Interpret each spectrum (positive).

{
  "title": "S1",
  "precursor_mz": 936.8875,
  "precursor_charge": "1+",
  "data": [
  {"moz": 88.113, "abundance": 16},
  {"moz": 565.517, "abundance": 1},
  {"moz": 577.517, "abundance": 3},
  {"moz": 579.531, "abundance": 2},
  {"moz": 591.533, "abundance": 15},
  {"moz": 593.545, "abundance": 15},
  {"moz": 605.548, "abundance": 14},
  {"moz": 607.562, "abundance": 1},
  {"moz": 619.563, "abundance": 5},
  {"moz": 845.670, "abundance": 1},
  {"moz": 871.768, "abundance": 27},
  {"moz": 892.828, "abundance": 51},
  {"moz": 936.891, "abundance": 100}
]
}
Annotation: Composition C59H118NO6+; not identified further. Class: Glycerolipids. Eluted at 11.0 min.
Peak formulas, by exact mass: 936.891 = C59H118NO6+ (precursor); 892.828 = C56H110NO6+ loss of C3H8; 593.545 = C38H73O4+; 579.531 = C37H71O4+

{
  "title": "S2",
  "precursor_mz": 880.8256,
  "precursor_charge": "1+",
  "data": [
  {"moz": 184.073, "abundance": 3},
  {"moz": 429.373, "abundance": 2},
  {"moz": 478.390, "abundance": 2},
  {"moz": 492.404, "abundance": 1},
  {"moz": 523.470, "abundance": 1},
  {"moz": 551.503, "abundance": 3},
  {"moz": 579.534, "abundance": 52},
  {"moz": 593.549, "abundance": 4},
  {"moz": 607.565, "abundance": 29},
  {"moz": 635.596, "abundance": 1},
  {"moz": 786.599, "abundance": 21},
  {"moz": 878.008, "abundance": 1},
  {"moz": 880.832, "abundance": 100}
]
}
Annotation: C55H110NO6+; most likely C55H106O6 as [M+NH4]+. No structure assigned. Class: Glycerolipids. Eluted at 11.1 min.
Peak formulas, by exact mass: 880.832 = C55H110NO6+ (precursor); 607.565 = C39H75O4+; 593.549 = C38H73O4+; 579.534 = C37H71O4+; 551.503 = C35H67O4+

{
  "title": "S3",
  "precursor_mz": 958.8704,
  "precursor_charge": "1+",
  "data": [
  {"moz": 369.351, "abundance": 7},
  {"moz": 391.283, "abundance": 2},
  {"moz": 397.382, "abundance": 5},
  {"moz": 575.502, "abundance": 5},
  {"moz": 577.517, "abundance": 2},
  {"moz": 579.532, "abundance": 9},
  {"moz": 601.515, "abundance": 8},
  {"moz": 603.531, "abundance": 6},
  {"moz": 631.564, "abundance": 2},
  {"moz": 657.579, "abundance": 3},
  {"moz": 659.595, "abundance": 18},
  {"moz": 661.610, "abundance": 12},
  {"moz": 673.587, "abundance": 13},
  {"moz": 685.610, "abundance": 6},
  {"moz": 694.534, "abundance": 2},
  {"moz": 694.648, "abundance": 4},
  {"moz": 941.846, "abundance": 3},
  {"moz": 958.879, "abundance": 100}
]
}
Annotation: Tentative: TG 58:3 (C61H112O6, [M+NH4]+). Sum composition; the individual chains are not resolved. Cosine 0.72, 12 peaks. Eluted at 11.1 min.
Peak formulas, by exact mass: 958.879 = C61H116NO6+ (precursor); 941.846 = C61H113O6+ loss of NH3; 685.610 = C45H81O4+; 661.610 = C43H81O4+; 659.595 = C43H79O4+; 657.579 = C43H77O4+; 631.564 = C41H75O4+; 603.531 = C39H71O4+; 601.515 = C39H69O4+; 577.517 = C37H69O4+; 575.502 = C37H67O4+

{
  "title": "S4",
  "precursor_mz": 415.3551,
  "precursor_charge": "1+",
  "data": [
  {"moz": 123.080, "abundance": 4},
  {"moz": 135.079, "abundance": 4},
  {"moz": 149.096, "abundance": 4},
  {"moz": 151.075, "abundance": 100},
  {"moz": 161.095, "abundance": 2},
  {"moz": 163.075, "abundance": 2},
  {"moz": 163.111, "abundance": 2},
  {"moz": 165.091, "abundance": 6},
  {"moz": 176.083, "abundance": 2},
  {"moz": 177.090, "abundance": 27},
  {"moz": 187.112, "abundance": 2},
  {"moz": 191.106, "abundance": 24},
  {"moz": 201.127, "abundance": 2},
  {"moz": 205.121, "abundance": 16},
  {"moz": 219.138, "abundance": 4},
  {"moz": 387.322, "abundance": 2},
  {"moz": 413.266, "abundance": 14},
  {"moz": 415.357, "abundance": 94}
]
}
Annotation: Composition C28H47O2+; not identified further. Eluted at 11.2 min.
Candidates for C28H46O2 [M+H]+, with the chance of each: 0.08 CC(C)=CCCC(C)CCCC(C)CCCC1(C)CCc2cc(O)c(C)c(C)c2O1; 0.07 CC(C)=CCCC(C)CCCC(C)CCCC1(C)CCc2c(C)c(O)cc(C)c2O1; 0.85 something else
Peak formulas, by exact mass: 415.357 = C28H47O2+ (precursor); 219.138 = C14H19O2+ loss of C14H28; 205.121 = C13H17O2+; 191.106 = C12H15O2+; 177.090 = C11H13O2+; 165.091 = C10H13O2+; 151.075 = C9H11O2+

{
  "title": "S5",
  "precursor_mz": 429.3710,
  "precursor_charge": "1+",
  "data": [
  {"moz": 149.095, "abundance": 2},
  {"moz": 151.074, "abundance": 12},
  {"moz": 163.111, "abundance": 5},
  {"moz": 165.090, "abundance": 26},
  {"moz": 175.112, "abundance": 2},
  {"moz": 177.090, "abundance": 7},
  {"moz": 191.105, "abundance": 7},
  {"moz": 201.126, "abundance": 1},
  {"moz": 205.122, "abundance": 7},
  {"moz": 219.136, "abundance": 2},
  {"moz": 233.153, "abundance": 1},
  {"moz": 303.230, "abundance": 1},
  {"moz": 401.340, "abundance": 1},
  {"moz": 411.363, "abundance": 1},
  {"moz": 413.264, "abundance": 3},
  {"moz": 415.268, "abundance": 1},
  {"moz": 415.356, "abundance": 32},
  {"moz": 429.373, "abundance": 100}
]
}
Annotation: Composition C29H49O2+; not identified further. Class: Prenol lipids. Eluted at 11.2 min.
Candidates for C29H48O2 [M+H]+, with the chance of each: 0.30 Cc1c(C)c2c(c(C)c1O)C=CC(C)(CCCC(C)CCCC(C)CCCC(C)C)O2; 0.03 C=C(C)C(CCC(C)CCCC(C)C)CCC1(C)CCc2c(C)c(O)c(C)c(C)c2O1; 0.67 something else
Peak formulas, by exact mass: 429.373 = C29H49O2+ (precursor); 415.356 = C28H47O2+ loss of CH2; 219.136 = C14H19O2+; 205.122 = C13H17O2+; 191.105 = C12H15O2+; 177.090 = C11H13O2+; 175.112 = C12H15O+; 165.090 = C10H13O2+; 163.111 = C11H15O+; 149.095 = C10H13O+

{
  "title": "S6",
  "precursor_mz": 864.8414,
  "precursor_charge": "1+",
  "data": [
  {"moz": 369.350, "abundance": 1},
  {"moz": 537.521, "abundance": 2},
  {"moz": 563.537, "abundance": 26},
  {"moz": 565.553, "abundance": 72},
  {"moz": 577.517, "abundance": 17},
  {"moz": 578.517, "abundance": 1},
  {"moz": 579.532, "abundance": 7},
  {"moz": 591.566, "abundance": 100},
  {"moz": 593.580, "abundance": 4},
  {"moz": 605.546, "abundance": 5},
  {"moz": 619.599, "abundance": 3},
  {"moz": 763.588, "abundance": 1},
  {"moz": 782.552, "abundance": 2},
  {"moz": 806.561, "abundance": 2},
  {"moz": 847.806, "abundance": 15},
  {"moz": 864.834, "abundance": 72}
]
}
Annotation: Tentative composition C55H110NO5+. Eluted at 11.3 min.
Peak formulas, by exact mass: 864.834 = C55H110NO5+ (precursor); 847.806 = C55H107O5+ loss of NH3; 591.566 = C39H75O3+; 579.532 = C37H71O4+; 565.553 = C37H73O3+; 563.537 = C37H71O3+

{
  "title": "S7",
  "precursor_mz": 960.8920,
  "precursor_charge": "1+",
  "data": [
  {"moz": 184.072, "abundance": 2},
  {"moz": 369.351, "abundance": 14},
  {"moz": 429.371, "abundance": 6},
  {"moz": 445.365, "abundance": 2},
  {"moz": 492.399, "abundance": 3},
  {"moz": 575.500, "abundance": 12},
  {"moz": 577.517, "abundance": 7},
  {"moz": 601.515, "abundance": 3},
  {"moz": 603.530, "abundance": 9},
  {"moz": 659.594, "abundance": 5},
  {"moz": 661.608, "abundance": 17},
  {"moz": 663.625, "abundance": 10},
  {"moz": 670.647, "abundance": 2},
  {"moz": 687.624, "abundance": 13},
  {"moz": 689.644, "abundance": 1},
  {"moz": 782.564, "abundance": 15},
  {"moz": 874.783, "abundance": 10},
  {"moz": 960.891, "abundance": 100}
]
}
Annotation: Composition C61H118NO6+; not identified further. Class: Glycerolipids. Eluted at 11.4 min.
Peak formulas, by exact mass: 960.891 = C61H118NO6+ (precursor); 874.783 = C55H104NO6+ loss of C6H14; 689.644 = C45H85O4+; 687.624 = C45H83O4+; 670.647 = C45H84NO2+; 663.625 = C43H83O4+; 661.608 = C43H81O4+; 659.594 = C43H79O4+; 577.517 = C37H69O4+; 575.500 = C37H67O4+; 492.399 = C34H52O2+•; 445.365 = C29H49O3+; 429.371 = C29H49O2+; 369.351 = C27H45+; 184.072 = C9H12O4+•

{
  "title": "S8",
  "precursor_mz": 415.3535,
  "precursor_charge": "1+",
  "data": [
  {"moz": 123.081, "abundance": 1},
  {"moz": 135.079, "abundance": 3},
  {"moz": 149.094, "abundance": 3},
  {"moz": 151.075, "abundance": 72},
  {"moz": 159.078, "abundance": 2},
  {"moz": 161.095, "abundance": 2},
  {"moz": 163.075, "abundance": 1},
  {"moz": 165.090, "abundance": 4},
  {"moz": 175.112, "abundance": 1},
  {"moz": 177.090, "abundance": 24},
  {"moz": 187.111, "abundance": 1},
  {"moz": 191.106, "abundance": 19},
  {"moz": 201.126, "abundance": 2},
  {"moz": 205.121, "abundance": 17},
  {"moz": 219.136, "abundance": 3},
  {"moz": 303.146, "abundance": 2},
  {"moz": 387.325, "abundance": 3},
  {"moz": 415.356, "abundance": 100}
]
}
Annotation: Composition C28H47O2+; not identified further. Eluted at 11.8 min.
Candidates for C28H46O2 [M+H]+, with the chance of each: 0.08 CC(C)=CCCC(C)CCCC(C)CCCC1(C)CCc2cc(O)c(C)c(C)c2O1; 0.07 CC(C)=CCCC(C)CCCC(C)CCCC1(C)CCc2c(C)c(O)cc(C)c2O1; 0.85 something else
Peak formulas, by exact mass: 415.356 = C28H47O2+ (precursor); 205.121 = C13H17O2+; 191.106 = C12H15O2+; 177.090 = C11H13O2+; 151.075 = C9H11O2+

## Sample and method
Run type: pooled QC
Study: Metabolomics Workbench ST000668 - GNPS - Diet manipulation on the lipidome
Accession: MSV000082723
